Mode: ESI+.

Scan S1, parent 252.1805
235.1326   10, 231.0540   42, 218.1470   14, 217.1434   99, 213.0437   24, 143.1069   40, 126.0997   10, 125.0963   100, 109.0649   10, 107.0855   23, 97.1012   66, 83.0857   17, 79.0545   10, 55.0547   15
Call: Likely formula C11H22O5 ([M+NH4]+, ion C11H26NO5+). Estimated probability 0.96. Elutes at 2.7 min.
Assigned peaks: m/z 55.0547 C4H7+ (loss of C7H19NO5); m/z 79.0545 C6H7+ (loss of C5H19NO5); m/z 83.0857 C6H11+ (loss of C5H15NO5); m/z 97.1012 C7H13+ (loss of C4H13NO5); m/z 107.0855 C8H11+ (loss of C3H15NO5); m/z 109.0649 C7H9O+ (loss of C4H17NO4); m/z 125.0963 C8H13O+ (loss of C3H13NO4); m/z 143.1069 C8H15O2+ (loss of C3H11NO3); m/z 217.1434 C11H21O4+ (loss of H2O + NH3)

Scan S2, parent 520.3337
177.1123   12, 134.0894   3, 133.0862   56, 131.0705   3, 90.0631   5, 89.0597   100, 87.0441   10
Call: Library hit: undecaethylene glycol; C22H46O12; [M+NH4]+; OCCOCCOCCOCCOCCOCCOCCOCCOCCOCCOCCO. Compound class: Organooxygen compounds. Elutes at 2.7 min.
Assigned peaks: m/z 87.0441 C4H7O2+; m/z 89.0597 C4H9O2+ (*CCOCCO); m/z 131.0705 C6H11O3+; m/z 133.0862 C6H13O3+ (*CCOCCOCCO); m/z 177.1123 C8H17O4+ (*CCOCCOCCOCCO)

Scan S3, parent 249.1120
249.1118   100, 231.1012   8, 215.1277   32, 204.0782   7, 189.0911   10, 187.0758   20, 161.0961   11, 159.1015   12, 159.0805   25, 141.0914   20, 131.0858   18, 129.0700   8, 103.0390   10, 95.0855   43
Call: Ion formula C14H17O4+; adduct and structure open. Estimated probability 0.99. Elutes at 2.7 min.
Assigned peaks: m/z 95.0855 C7H11+ (loss of C7H6O4); m/z 103.0390 C4H7O3+ (loss of C10H10O); m/z 129.0700 C10H9+ (loss of C4H8O4); m/z 131.0858 C10H11+ (loss of C4H6O4); m/z 141.0914 C8H13O2+ (loss of C6H4O2); m/z 159.0805 C11H11O+ (loss of C3H6O3); m/z 161.0961 C11H13O+ (loss of C3H4O3); m/z 187.0758 C12H11O2+ (loss of C2H6O2); m/z 189.0911 C12H13O2+ (loss of C2H4O2); m/z 204.0782 C12H12O3+•; m/z 231.1012 C14H15O3+ (loss of H2O); m/z 249.1118 C14H17O4+ (precursor)

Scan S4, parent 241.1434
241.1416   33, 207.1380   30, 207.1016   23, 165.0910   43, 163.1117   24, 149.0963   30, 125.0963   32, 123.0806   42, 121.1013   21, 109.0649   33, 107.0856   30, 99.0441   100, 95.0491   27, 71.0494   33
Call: Ion formula C13H21O4+; adduct and structure open. Estimated probability 0.98. Elutes at 2.7 min.
Assigned peaks: m/z 71.0494 C4H7O+ (loss of C9H14O3); m/z 95.0491 C6H7O+ (loss of C7H14O3); m/z 99.0441 C5H7O2+ (loss of C8H14O2); m/z 107.0856 C8H11+ (loss of C5H10O4); m/z 109.0649 C7H9O+ (loss of C6H12O3); m/z 121.1013 C9H13+ (loss of C4H8O4); m/z 123.0806 C8H11O+ (loss of C5H10O3); m/z 125.0963 C8H13O+ (loss of C5H8O3); m/z 149.0963 C10H13O+ (loss of C3H8O3); m/z 163.1117 C11H15O+ (loss of C2H6O3); m/z 165.0910 C10H13O2+ (loss of C3H8O2); m/z 207.1016 C12H15O3+ (loss of CH6O); m/z 241.1416 C13H21O4+ (precursor)

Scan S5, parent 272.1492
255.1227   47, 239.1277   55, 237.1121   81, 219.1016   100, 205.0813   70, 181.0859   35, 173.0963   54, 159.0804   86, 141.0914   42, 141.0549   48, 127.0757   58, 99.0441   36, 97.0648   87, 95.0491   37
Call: Tentative composition C13H22NO5+. Estimated probability 0.78. Elutes at 2.7 min.
Assigned peaks: m/z 95.0491 C6H7O+ (loss of C7H15NO4); m/z 97.0648 C6H9O+ (loss of C7H13NO4); m/z 99.0441 C5H7O2+ (loss of C8H15NO3); m/z 127.0757 C7H11O2+ (loss of C6H11NO3); m/z 141.0549 C7H9O3+ (loss of C6H13NO2); m/z 141.0914 C8H13O2+ (loss of C5H9NO3); m/z 159.0804 C11H11O+ (loss of C2H11NO4); m/z 173.0963 C12H13O+ (loss of CH9NO4); m/z 181.0859 C10H13O3+ (loss of C3H9NO2); m/z 219.1016 C13H15O3+ (loss of 2 H2O + NH3); m/z 237.1121 C13H17O4+ (loss of H2O + NH3); m/z 255.1227 C13H19O5+ (loss of NH3)

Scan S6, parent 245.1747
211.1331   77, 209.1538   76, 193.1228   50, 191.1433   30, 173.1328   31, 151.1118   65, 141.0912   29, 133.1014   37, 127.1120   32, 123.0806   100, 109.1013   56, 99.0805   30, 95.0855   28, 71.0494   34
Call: Likely formula C13H24O4 ([M+H]+, ion C13H25O4+). Estimated probability 0.94. Elutes at 2.7 min.
Assigned peaks: m/z 71.0494 C4H7O+ (loss of C9H18O3); m/z 95.0855 C7H11+ (loss of C6H14O4); m/z 99.0805 C6H11O+ (loss of C7H14O3); m/z 109.1013 C8H13+ (loss of C5H12O4); m/z 123.0806 C8H11O+ (loss of C5H14O3); m/z 127.1120 C8H15O+ (loss of C5H10O3); m/z 133.1014 C10H13+ (loss of C3H12O4); m/z 141.0912 C8H13O2+ (loss of C5H12O2); m/z 151.1118 C10H15O+ (loss of C3H10O3); m/z 173.1328 C13H17+ (loss of H8O4); m/z 191.1433 C13H19O+ (loss of 3 H2O); m/z 193.1228 C12H17O2+ (loss of CH8O2); m/z 209.1538 C13H21O2+ (loss of 2 H2O); m/z 211.1331 C12H19O3+ (loss of CH6O)

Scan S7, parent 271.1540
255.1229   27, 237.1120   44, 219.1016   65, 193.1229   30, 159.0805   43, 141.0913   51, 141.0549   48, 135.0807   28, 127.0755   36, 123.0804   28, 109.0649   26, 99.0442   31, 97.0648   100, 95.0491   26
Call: Ion formula C14H23O5+; adduct and structure open. Estimated probability 0.91. Elutes at 2.7 min.
Assigned peaks: m/z 95.0491 C6H7O+ (loss of C8H16O4); m/z 97.0648 C6H9O+ (loss of C8H14O4); m/z 99.0442 C5H7O2+ (loss of C9H16O3); m/z 109.0649 C7H9O+ (loss of C7H14O4); m/z 123.0804 C8H11O+ (loss of C6H12O4); m/z 127.0755 C7H11O2+ (loss of C7H12O3); m/z 135.0807 C9H11O+ (loss of C5H12O4); m/z 141.0549 C7H9O3+ (loss of C7H14O2); m/z 141.0913 C8H13O2+ (loss of C6H10O3); m/z 159.0805 C11H11O+ (loss of C3H12O4); m/z 193.1229 C12H17O2+ (loss of C2H6O3); m/z 219.1016 C13H15O3+ (loss of CH8O2); m/z 237.1120 C13H17O4+ (loss of CH6O); m/z 255.1229 C13H19O5+ (loss of CH4)

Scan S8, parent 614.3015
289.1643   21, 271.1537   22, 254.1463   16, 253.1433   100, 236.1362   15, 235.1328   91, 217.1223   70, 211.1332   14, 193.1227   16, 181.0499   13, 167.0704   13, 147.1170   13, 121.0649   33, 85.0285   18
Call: Likely formula C26H44O15 ([M+NH4]+, ion C26H48NO15+). Likely class: Fatty Acyls. Estimated probability 0.99. Elutes at 2.8 min.
Assigned peaks: m/z 85.0285 C4H5O2+; m/z 121.0649 C8H9O+; m/z 147.1170 C11H15+; m/z 167.0704 C9H11O3+; m/z 181.0499 C9H9O4+; m/z 193.1227 C12H17O2+; m/z 211.1332 C12H19O3+; m/z 217.1223 C14H17O2+; m/z 235.1328 C14H19O3+; m/z 253.1433 C14H21O4+; m/z 271.1537 C14H23O5+; m/z 289.1643 C14H25O6+

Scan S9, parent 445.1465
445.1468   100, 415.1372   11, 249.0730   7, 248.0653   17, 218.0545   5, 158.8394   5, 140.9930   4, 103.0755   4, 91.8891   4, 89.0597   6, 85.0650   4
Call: Likely formula C21H26O9 ([M+Na]+, ion C21H26NaO9+). Estimated probability 0.90. Elutes at 2.8 min.
Possible structures for C21H26O9 [M+Na]+ (probability): COc1cc(C(O)C(CO)Oc2c(OC)cc(C(=O)CCO)cc2OC)ccc1O (0.51); something else (0.49)
Assigned peaks: m/z 85.0650 C5H9O+; m/z 89.0597 C4H9O2+; m/z 103.0755 C5H11O2+; m/z 218.0545 C10H11NaO4+•; m/z 248.0653 C11H13NaO5+•; m/z 249.0730 C11H14NaO5+ (loss of C10H12O4); m/z 415.1372 C20H24NaO8+ (loss of CH2O); m/z 445.1468 C21H26NaO9+ (precursor)

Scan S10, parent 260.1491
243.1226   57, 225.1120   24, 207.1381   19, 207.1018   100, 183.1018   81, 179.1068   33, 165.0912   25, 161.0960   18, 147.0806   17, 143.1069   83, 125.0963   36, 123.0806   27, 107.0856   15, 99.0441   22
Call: Likely formula C12H18O5 ([M+NH4]+, ion C12H22NO5+). Estimated probability 0.99. Elutes at 2.8 min.
Assigned peaks: m/z 99.0441 C5H7O2+ (loss of C7H15NO3); m/z 107.0856 C8H11+ (loss of C4H11NO5); m/z 123.0806 C8H11O+ (loss of C4H11NO4); m/z 125.0963 C8H13O+ (loss of C4H9NO4); m/z 143.1069 C8H15O2+ (loss of C4H7NO3); m/z 147.0806 C10H11O+ (loss of C2H11NO4); m/z 161.0960 C11H13O+ (loss of CH9NO4); m/z 165.0912 C10H13O2+ (loss of C2H9NO3); m/z 179.1068 C11H15O2+ (loss of CH7NO3); m/z 183.1018 C10H15O3+ (loss of C2H7NO2); m/z 207.1018 C12H15O3+ (loss of 2 H2O + NH3); m/z 225.1120 C12H17O4+ (loss of H2O + NH3); m/z 243.1226 C12H19O5+ (loss of NH3)

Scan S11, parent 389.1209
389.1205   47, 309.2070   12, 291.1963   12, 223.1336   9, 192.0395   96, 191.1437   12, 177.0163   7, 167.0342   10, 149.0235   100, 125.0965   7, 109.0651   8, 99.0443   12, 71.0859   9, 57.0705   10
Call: Likely formula C18H22O8 ([M+Na]+, ion C18H22NaO8+). Estimated probability 0.92. Elutes at 2.8 min.
Assigned peaks: m/z 57.0705 C4H9+; m/z 71.0859 C5H11+; m/z 99.0443 C5H7O2+; m/z 109.0651 C7H9O+; m/z 125.0965 C8H13O+; m/z 149.0235 C8H5O3+; m/z 167.0342 C8H7O4+; m/z 177.0163 C7H6NaO4+; m/z 191.1437 C13H19O+ (loss of C5H3NaO7); m/z 192.0395 C8H9NaO4+•; m/z 223.1336 C13H19O3+ (loss of C5H3NaO5); m/z 389.1205 C18H22NaO8+ (precursor)

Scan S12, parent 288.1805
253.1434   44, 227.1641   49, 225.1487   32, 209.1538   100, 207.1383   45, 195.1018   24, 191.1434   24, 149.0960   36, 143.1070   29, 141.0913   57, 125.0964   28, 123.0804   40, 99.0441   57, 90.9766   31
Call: Ion formula C14H26NO5+; adduct and structure open. Estimated probability 0.97. Elutes at 2.8 min.
Assigned peaks: m/z 99.0441 C5H7O2+ (loss of C9H19NO3); m/z 123.0804 C8H11O+ (loss of C6H15NO4); m/z 125.0964 C8H13O+ (loss of C6H13NO4); m/z 141.0913 C8H13O2+ (loss of C6H13NO3); m/z 143.1070 C8H15O2+ (loss of C6H11NO3); m/z 149.0960 C10H13O+ (loss of C4H13NO4); m/z 191.1434 C13H19O+ (loss of CH7NO4); m/z 195.1018 C11H15O3+ (loss of C3H11NO2); m/z 207.1383 C13H19O2+ (loss of CH7NO3); m/z 209.1538 C13H21O2+ (loss of CH5NO3); m/z 225.1487 C13H21O3+ (loss of CH5NO2); m/z 227.1641 C13H23O3+ (loss of CH3NO2); m/z 253.1434 C14H21O4+ (loss of H2O + NH3)

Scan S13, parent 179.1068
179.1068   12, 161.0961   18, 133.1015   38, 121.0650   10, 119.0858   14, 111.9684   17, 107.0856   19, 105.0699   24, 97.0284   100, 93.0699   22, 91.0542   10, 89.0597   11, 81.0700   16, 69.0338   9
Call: Ion formula C11H15O2+; adduct and structure open. Estimated probability 0.99. Elutes at 2.8 min.
Assigned peaks: m/z 69.0338 C4H5O+ (loss of C7H10O); m/z 81.0700 C6H9+ (loss of C5H6O2); m/z 91.0542 C7H7+ (loss of C4H8O2); m/z 93.0699 C7H9+ (loss of C4H6O2); m/z 97.0284 C5H5O2+ (loss of C6H10); m/z 105.0699 C8H9+ (loss of C3H6O2); m/z 107.0856 C8H11+ (loss of C3H4O2); m/z 119.0858 C9H11+ (loss of C2H4O2); m/z 121.0650 C8H9O+ (loss of C3H6O); m/z 133.1015 C10H13+ (loss of CH2O2); m/z 161.0961 C11H13O+ (loss of H2O); m/z 179.1068 C11H15O2+ (precursor)

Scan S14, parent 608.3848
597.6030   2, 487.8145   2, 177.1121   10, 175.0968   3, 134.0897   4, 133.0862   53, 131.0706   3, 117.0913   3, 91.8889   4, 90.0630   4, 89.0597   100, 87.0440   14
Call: Tentative: HO-PEG13-OH (C26H54O14, [M+NH4]+), C(CO)OCCOCCOCCOCCOCCOCCOCCOCCOCCOCCOCCOCCO, or a close isomer. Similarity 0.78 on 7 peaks. Elutes at 2.8 min.
Assigned peaks: m/z 87.0440 C4H7O2+; m/z 89.0597 C4H9O2+; m/z 117.0913 C6H13O2+; m/z 133.0862 C6H13O3+; m/z 177.1121 C8H17O4+

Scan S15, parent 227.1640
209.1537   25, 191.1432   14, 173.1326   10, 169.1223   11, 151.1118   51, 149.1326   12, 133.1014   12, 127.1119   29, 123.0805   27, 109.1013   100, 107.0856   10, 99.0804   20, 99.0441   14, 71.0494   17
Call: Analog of 7-methylidene-10-oxo-4-propan-2-ylundec-5-enoic acid (C=C(C=CC(CCC(=O)O)C(C)C)CCC(C)=O); mass difference -26.0157, -C2H2. Likely C13H22O3, observed as [M+H]+. The formula is firmer than the structure. May be an in-source fragment of S12. Elutes at 2.8 min.
Assigned peaks: m/z 71.0494 C4H7O+ (loss of C9H16O2); m/z 99.0441 C5H7O2+ (loss of C8H16O); m/z 107.0856 C8H11+ (loss of C5H12O3); m/z 109.1013 C8H13+ (loss of C5H10O3); m/z 123.0805 C8H11O+ (loss of C5H12O2); m/z 127.1119 C8H15O+ (loss of C5H8O2); m/z 133.1014 C10H13+ (loss of C3H10O3); m/z 149.1326 C11H17+ (loss of C2H6O3); m/z 151.1118 C10H15O+ (loss of C3H8O2); m/z 169.1223 C10H17O2+ (loss of C3H6O); m/z 173.1326 C13H17+ (loss of 3 H2O); m/z 191.1432 C13H19O+ (loss of 2 H2O); m/z 209.1537 C13H21O2+ (loss of H2O)

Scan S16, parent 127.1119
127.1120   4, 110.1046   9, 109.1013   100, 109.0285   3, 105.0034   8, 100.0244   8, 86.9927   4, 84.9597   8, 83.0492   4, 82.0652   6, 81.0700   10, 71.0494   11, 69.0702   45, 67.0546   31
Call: Ion formula C8H15O+; adduct and structure open. Estimated probability 1.00. Elutes at 2.8 min.
Possible structures for C8H14O [M+H]+ (probability): sulcatone, CC(=O)CCC=C(C)C (0.17); 5-Octen-2-one, CCC=CCCC(C)=O (0.05); 5-Methyl-5-hepten-2-one, CC=C(C)CCC(C)=O (0.05); something else (0.73)
Assigned peaks: m/z 67.0546 C5H7+ (loss of C3H8O); m/z 69.0702 C5H9+ (loss of C3H6O); m/z 71.0494 C4H7O+ (loss of C4H8); m/z 81.0700 C6H9+ (loss of C2H6O); m/z 83.0492 C5H7O+ (loss of C3H8); m/z 109.1013 C8H13+ (loss of H2O); m/z 127.1120 C8H15O+ (precursor)

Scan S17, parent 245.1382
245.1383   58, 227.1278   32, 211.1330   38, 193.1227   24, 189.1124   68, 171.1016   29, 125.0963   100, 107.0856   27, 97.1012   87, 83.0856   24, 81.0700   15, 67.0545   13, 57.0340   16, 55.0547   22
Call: Ion formula C12H21O5+; adduct and structure open. Estimated probability 1.00. Elutes at 2.9 min.
Assigned peaks: m/z 55.0547 C4H7+ (loss of C8H14O5); m/z 57.0340 C3H5O+ (loss of C9H16O4); m/z 67.0545 C5H7+ (loss of C7H14O5); m/z 81.0700 C6H9+ (loss of C6H12O5); m/z 83.0856 C6H11+ (loss of C6H10O5); m/z 97.1012 C7H13+ (loss of C5H8O5); m/z 107.0856 C8H11+ (loss of C4H10O5); m/z 125.0963 C8H13O+ (loss of C4H8O4); m/z 171.1016 C9H15O3+ (loss of C3H6O2); m/z 189.1124 C9H17O4+ (loss of C3H4O); m/z 227.1278 C12H19O4+ (loss of H2O); m/z 245.1383 C12H21O5+ (precursor)

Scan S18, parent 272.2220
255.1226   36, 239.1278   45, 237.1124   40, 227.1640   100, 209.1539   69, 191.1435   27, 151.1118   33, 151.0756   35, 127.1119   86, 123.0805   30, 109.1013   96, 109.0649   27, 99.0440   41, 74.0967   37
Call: Ion formula C15H30NO3+; adduct and structure open. Estimated probability 0.99. Elutes at 2.9 min.
Assigned peaks: m/z 99.0440 C5H7O2+ (loss of C10H23NO); m/z 109.0649 C7H9O+ (loss of C8H21NO2); m/z 109.1013 C8H13+ (loss of C7H17NO3); m/z 123.0805 C8H11O+ (loss of C7H19NO2); m/z 127.1119 C8H15O+ (loss of C7H15NO2); m/z 191.1435 C13H19O+ (loss of C2H11NO2); m/z 209.1539 C13H21O2+ (loss of C2H9NO); m/z 227.1640 C13H23O3+ (loss of C2H7N)

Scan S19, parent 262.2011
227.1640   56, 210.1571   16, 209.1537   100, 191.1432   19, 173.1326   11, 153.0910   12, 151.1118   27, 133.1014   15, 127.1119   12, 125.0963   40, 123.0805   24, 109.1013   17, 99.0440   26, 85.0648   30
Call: Likely formula C13H24O4 ([M+NH4]+, ion C13H28NO4+). Estimated probability 0.94. Elutes at 2.9 min.
Assigned peaks: m/z 85.0648 C5H9O+ (loss of C8H19NO3); m/z 99.0440 C5H7O2+ (loss of C8H21NO2); m/z 109.1013 C8H13+ (loss of C5H15NO4); m/z 123.0805 C8H11O+ (loss of C5H17NO3); m/z 125.0963 C8H13O+ (loss of C5H15NO3); m/z 127.1119 C8H15O+ (loss of C5H13NO3); m/z 133.1014 C10H13+ (loss of C3H15NO4); m/z 151.1118 C10H15O+ (loss of C3H13NO3); m/z 173.1326 C13H17+ (loss of H11NO4); m/z 191.1432 C13H19O+ (loss of H9NO3); m/z 209.1537 C13H21O2+ (loss of 2 H2O + NH3); m/z 227.1640 C13H23O3+ (loss of H2O + NH3)

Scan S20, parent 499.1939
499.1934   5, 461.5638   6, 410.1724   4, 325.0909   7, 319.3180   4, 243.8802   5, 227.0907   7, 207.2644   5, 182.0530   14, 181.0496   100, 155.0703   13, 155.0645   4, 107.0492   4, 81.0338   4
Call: Likely formula C25H32O9 ([M+Na]+, ion C25H32NaO9+). Another ion of the same compound would help confirm this. Estimated probability 0.93. Elutes at 2.9 min.
Assigned peaks: m/z 81.0338 C5H5O+; m/z 107.0492 C7H7O+; m/z 155.0703 C8H11O3+; m/z 181.0496 C9H9O4+; m/z 227.0907 C11H15O5+; m/z 499.1934 C25H32NaO9+ (precursor)

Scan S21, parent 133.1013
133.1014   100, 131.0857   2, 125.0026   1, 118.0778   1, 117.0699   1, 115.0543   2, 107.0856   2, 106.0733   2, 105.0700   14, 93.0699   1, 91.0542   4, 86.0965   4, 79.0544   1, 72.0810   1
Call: Precursor ion composition C10H13+; no structure assigned. Elutes at 2.9 min.
Assigned peaks: m/z 79.0544 C6H7+ (loss of C4H6); m/z 91.0542 C7H7+ (loss of C3H6); m/z 93.0699 C7H9+ (loss of C3H4); m/z 105.0700 C8H9+ (loss of C2H4); m/z 107.0856 C8H11+ (loss of C2H2); m/z 117.0699 C9H9+ (loss of CH4); m/z 133.1014 C10H13+ (precursor)

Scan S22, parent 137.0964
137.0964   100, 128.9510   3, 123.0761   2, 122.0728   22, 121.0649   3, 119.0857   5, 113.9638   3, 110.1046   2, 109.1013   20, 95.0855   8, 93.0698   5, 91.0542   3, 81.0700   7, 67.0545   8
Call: Ion formula C9H13O+; adduct and structure open. Estimated probability 1.00. Elutes at 2.9 min.
Assigned peaks: m/z 67.0545 C5H7+ (loss of C4H6O); m/z 81.0700 C6H9+ (loss of C3H4O); m/z 91.0542 C7H7+ (loss of C2H6O); m/z 93.0698 C7H9+ (loss of C2H4O); m/z 95.0855 C7H11+ (loss of C2H2O); m/z 109.1013 C8H13+ (loss of CO); m/z 119.0857 C9H11+ (loss of H2O); m/z 121.0649 C8H9O+ (loss of CH4); m/z 122.0728 C8H10O+•; m/z 137.0964 C9H13O+ (precursor)

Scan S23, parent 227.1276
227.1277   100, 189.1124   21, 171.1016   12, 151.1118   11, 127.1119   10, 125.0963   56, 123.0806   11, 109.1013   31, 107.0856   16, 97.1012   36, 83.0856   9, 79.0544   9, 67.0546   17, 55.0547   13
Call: Ion formula C12H19O4+; adduct and structure open. Possibly formed in the source. Estimated probability 0.99. Elutes at 2.9 min.
Assigned peaks: m/z 55.0547 C4H7+ (loss of C8H12O4); m/z 67.0546 C5H7+ (loss of C7H12O4); m/z 79.0544 C6H7+ (loss of C6H12O4); m/z 83.0856 C6H11+ (loss of C6H8O4); m/z 97.1012 C7H13+ (loss of C5H6O4); m/z 107.0856 C8H11+ (loss of C4H8O4); m/z 109.1013 C8H13+ (loss of C4H6O4); m/z 123.0806 C8H11O+ (loss of C4H8O3); m/z 125.0963 C8H13O+ (loss of C4H6O3); m/z 127.1119 C8H15O+ (loss of C4H4O3); m/z 151.1118 C10H15O+ (loss of C2H4O3); m/z 171.1016 C9H15O3+ (loss of C3H4O); m/z 189.1124 C9H17O4+ (loss of C3H2); m/z 227.1277 C12H19O4+ (precursor)

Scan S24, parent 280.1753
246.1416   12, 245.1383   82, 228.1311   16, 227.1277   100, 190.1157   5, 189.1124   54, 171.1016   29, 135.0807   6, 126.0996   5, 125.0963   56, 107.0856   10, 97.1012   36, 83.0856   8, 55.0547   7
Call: Likely formula C12H22O6 ([M+NH4]+, ion C12H26NO6+). Estimated probability 1.00. Elutes at 3.0 min.
Assigned peaks: m/z 55.0547 C4H7+; m/z 83.0856 C6H11+ (loss of C6H15NO6); m/z 97.1012 C7H13+ (loss of C5H13NO6); m/z 107.0856 C8H11+ (loss of C4H15NO6); m/z 125.0963 C8H13O+ (loss of C4H13NO5); m/z 135.0807 C9H11O+ (loss of C3H15NO5); m/z 171.1016 C9H15O3+ (loss of C3H11NO3); m/z 189.1124 C9H17O4+ (loss of C3H9NO2); m/z 227.1277 C12H19O4+ (loss of 2 H2O + NH3); m/z 245.1383 C12H21O5+ (loss of H2O + NH3)

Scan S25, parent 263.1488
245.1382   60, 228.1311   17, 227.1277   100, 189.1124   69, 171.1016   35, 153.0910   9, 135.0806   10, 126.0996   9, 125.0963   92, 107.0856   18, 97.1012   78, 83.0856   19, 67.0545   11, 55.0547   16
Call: Level 3: C12H22O6 | [M+H]+ | MG 9:1;O2 or isomer. Belongs to monoacylglycerol. Elutes at 3.0 min.
Assigned peaks: m/z 55.0547 C4H7+; m/z 67.0545 C5H7+ (loss of C7H16O6); m/z 83.0856 C6H11+ (loss of C6H12O6); m/z 97.1012 C7H13+ (loss of C5H10O6); m/z 107.0856 C8H11+ (loss of C4H12O6); m/z 125.0963 C8H13O+ (loss of C4H10O5); m/z 135.0806 C9H11O+ (loss of C3H12O5); m/z 153.0910 C9H13O2+ (loss of C3H10O4); m/z 171.1016 C9H15O3+ (loss of C3H8O3); m/z 189.1124 C9H17O4+ (loss of C3H6O2); m/z 227.1277 C12H19O4+ (loss of 2 H2O); m/z 245.1382 C12H21O5+ (loss of H2O)

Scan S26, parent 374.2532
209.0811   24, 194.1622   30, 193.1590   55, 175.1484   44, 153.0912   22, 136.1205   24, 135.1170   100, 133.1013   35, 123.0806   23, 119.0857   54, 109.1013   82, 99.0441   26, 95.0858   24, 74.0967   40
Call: Ion formula C19H36NO6+; adduct and structure open. Estimated probability 0.99. Elutes at 3.0 min.
Assigned peaks: m/z 95.0858 C7H11+; m/z 99.0441 C5H7O2+; m/z 109.1013 C8H13+; m/z 119.0857 C9H11+; m/z 123.0806 C8H11O+; m/z 133.1013 C10H13+; m/z 135.1170 C10H15+; m/z 153.0912 C9H13O2+; m/z 175.1484 C13H19+ (loss of C6H17NO6); m/z 193.1590 C13H21O+ (loss of C6H15NO5)

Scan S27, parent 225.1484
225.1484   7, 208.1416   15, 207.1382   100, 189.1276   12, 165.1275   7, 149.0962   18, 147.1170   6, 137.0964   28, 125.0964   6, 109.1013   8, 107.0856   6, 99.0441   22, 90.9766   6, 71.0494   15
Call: Ion formula C13H21O3+; adduct and structure open. Estimated probability 1.00. Elutes at 3.0 min.
Assigned peaks: m/z 71.0494 C4H7O+ (loss of C9H14O2); m/z 99.0441 C5H7O2+ (loss of C8H14O); m/z 107.0856 C8H11+ (loss of C5H10O3); m/z 109.1013 C8H13+ (loss of C5H8O3); m/z 125.0964 C8H13O+ (loss of C5H8O2); m/z 137.0964 C9H13O+ (loss of C4H8O2); m/z 147.1170 C11H15+ (loss of C2H6O3); m/z 149.0962 C10H13O+ (loss of C3H8O2); m/z 165.1275 C11H17O+ (loss of C2H4O2); m/z 189.1276 C13H17O+ (loss of 2 H2O); m/z 207.1382 C13H19O2+ (loss of H2O); m/z 225.1484 C13H21O3+ (precursor)

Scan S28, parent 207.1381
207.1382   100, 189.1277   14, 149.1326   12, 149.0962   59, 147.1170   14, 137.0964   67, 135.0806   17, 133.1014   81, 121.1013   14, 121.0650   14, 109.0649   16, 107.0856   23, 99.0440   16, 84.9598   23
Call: Ion formula C13H19O2+; adduct and structure open. Estimated probability 0.99. Possibly an in-source product of S27. Elutes at 3.0 min.
Assigned peaks: m/z 99.0440 C5H7O2+ (loss of C8H12); m/z 107.0856 C8H11+ (loss of C5H8O2); m/z 109.0649 C7H9O+ (loss of C6H10O); m/z 121.0650 C8H9O+ (loss of C5H10O); m/z 121.1013 C9H13+ (loss of C4H6O2); m/z 133.1014 C10H13+ (loss of C3H6O2); m/z 135.0806 C9H11O+ (loss of C4H8O); m/z 137.0964 C9H13O+ (loss of C4H6O); m/z 147.1170 C11H15+ (loss of C2H4O2); m/z 149.0962 C10H13O+ (loss of C3H6O); m/z 149.1326 C11H17+ (loss of C2H2O2); m/z 189.1277 C13H17O+ (loss of H2O); m/z 207.1382 C13H19O2+ (precursor)

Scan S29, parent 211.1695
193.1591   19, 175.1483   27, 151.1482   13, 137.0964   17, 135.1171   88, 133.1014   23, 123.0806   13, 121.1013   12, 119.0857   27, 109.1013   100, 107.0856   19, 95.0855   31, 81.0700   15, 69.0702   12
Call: Ion formula C13H23O2+; adduct and structure open. Estimated probability 1.00. Elutes at 3.0 min.
Assigned peaks: m/z 69.0702 C5H9+ (loss of C8H14O2); m/z 81.0700 C6H9+ (loss of C7H14O2); m/z 95.0855 C7H11+ (loss of C6H12O2); m/z 107.0856 C8H11+ (loss of C5H12O2); m/z 109.1013 C8H13+ (loss of C5H10O2); m/z 121.1013 C9H13+ (loss of C4H10O2); m/z 123.0806 C8H11O+ (loss of C5H12O); m/z 133.1014 C10H13+ (loss of C3H10O2); m/z 135.1171 C10H15+ (loss of C3H8O2); m/z 137.0964 C9H13O+ (loss of C4H10O); m/z 151.1482 C11H19+ (loss of C2H4O2); m/z 175.1483 C13H19+ (loss of 2 H2O); m/z 193.1591 C13H21O+ (loss of H2O)

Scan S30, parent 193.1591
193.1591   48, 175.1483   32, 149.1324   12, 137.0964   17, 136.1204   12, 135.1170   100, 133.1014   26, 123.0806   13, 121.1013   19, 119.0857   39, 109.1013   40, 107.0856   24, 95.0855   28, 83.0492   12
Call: Ion formula C13H21O+; adduct and structure open. Estimated probability 1.00. Co-elutes with S26, which gives this ion as a fragment: possibly formed in the source. Elutes at 3.0 min.
Assigned peaks: m/z 83.0492 C5H7O+ (loss of C8H14); m/z 95.0855 C7H11+ (loss of C6H10O); m/z 107.0856 C8H11+ (loss of C5H10O); m/z 109.1013 C8H13+ (loss of C5H8O); m/z 119.0857 C9H11+ (loss of C4H10O); m/z 121.1013 C9H13+ (loss of C4H8O); m/z 123.0806 C8H11O+ (loss of C5H10); m/z 133.1014 C10H13+ (loss of C3H8O); m/z 135.1170 C10H15+ (loss of C3H6O); m/z 137.0964 C9H13O+ (loss of C4H8); m/z 149.1324 C11H17+ (loss of C2H4O); m/z 175.1483 C13H19+ (loss of H2O); m/z 193.1591 C13H21O+ (precursor)

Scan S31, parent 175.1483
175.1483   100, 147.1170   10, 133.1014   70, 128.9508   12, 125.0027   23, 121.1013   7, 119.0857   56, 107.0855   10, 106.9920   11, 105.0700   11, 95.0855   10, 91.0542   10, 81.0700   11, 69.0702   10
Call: Ion formula C13H19+; adduct and structure open. Estimated probability 1.00. Elutes at 3.0 min.
Assigned peaks: m/z 69.0702 C5H9+ (loss of C8H10); m/z 81.0700 C6H9+ (loss of C7H10); m/z 91.0542 C7H7+ (loss of C6H12); m/z 95.0855 C7H11+ (loss of C6H8); m/z 105.0700 C8H9+ (loss of C5H10); m/z 107.0855 C8H11+ (loss of C5H8); m/z 119.0857 C9H11+ (loss of C4H8); m/z 121.1013 C9H13+ (loss of C4H6); m/z 133.1014 C10H13+ (loss of C3H6); m/z 147.1170 C11H15+ (loss of C2H4); m/z 175.1483 C13H19+ (precursor)

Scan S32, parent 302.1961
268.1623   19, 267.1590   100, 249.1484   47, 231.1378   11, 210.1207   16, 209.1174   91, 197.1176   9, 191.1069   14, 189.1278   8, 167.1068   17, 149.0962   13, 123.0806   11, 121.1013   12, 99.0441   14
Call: Likely formula C15H24O5 ([M+NH4]+, ion C15H28NO5+). Estimated probability 0.98. Elutes at 3.0 min.
Assigned peaks: m/z 99.0441 C5H7O2+; m/z 121.1013 C9H13+ (loss of C6H15NO5); m/z 123.0806 C8H11O+ (loss of C7H17NO4); m/z 149.0962 C10H13O+ (loss of C5H15NO4); m/z 167.1068 C10H15O2+ (loss of C5H13NO3); m/z 189.1278 C13H17O+ (loss of C2H11NO4); m/z 191.1069 C12H15O2+ (loss of C3H13NO3); m/z 197.1176 C11H17O3+ (loss of C4H11NO2); m/z 209.1174 C12H17O3+ (loss of C3H11NO2); m/z 231.1378 C15H19O2+ (loss of H9NO3); m/z 249.1484 C15H21O3+ (loss of 2 H2O + NH3); m/z 267.1590 C15H23O4+ (loss of H2O + NH3)

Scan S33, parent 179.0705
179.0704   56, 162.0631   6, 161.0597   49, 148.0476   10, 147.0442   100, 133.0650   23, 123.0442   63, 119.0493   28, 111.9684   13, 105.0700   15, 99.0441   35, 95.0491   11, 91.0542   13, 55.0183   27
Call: Likely formula C10H10O3 ([M+H]+, ion C10H11O3+). Estimated probability 0.74. Elutes at 3.0 min.
Possible structures for C10H10O3 [M+H]+ (probability): Coniferyl aldehyde, COc1cc(C=CC=O)ccc1O (0.12); Methyl 4-hydroxycinnamate, COC(=O)C=Cc1ccc(O)cc1 (0.08); 3-(3-hydroxy-4-methoxyphenyl)prop-2-enal, COc1ccc(C=CC=O)cc1O (0.04); something else (0.76)
Assigned peaks: m/z 55.0183 C3H3O+ (loss of C7H8O2); m/z 91.0542 C7H7+ (loss of C3H4O3); m/z 95.0491 C6H7O+ (loss of C4H4O2); m/z 99.0441 C5H7O2+ (loss of C5H4O); m/z 105.0700 C8H9+ (loss of C2H2O3); m/z 119.0493 C8H7O+ (loss of C2H4O2); m/z 123.0442 C7H7O2+ (loss of C3H4O); m/z 133.0650 C9H9O+ (loss of CH2O2); m/z 147.0442 C9H7O2+ (loss of CH4O); m/z 161.0597 C10H9O2+ (loss of H2O); m/z 179.0704 C10H11O3+ (precursor)

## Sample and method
Organism or sample type: Homo sapiens
Acquired on: Q Exactive
Study design: Pilot test of skin swab samples from people analysed by untargeted LC-MS/MS.
Preparation in this study: Swab extracts dissolved in methanol:water (50:50); 5 ul injection; Q Exactive Thermo mass spectrometer, LC-MS/MS.
Extract: methanol:water (50:50)
Material: skin swab
Method: Q Exactive, LC-MS/MS
Data set: CMI Loreal pilot swab samples test
MassIVE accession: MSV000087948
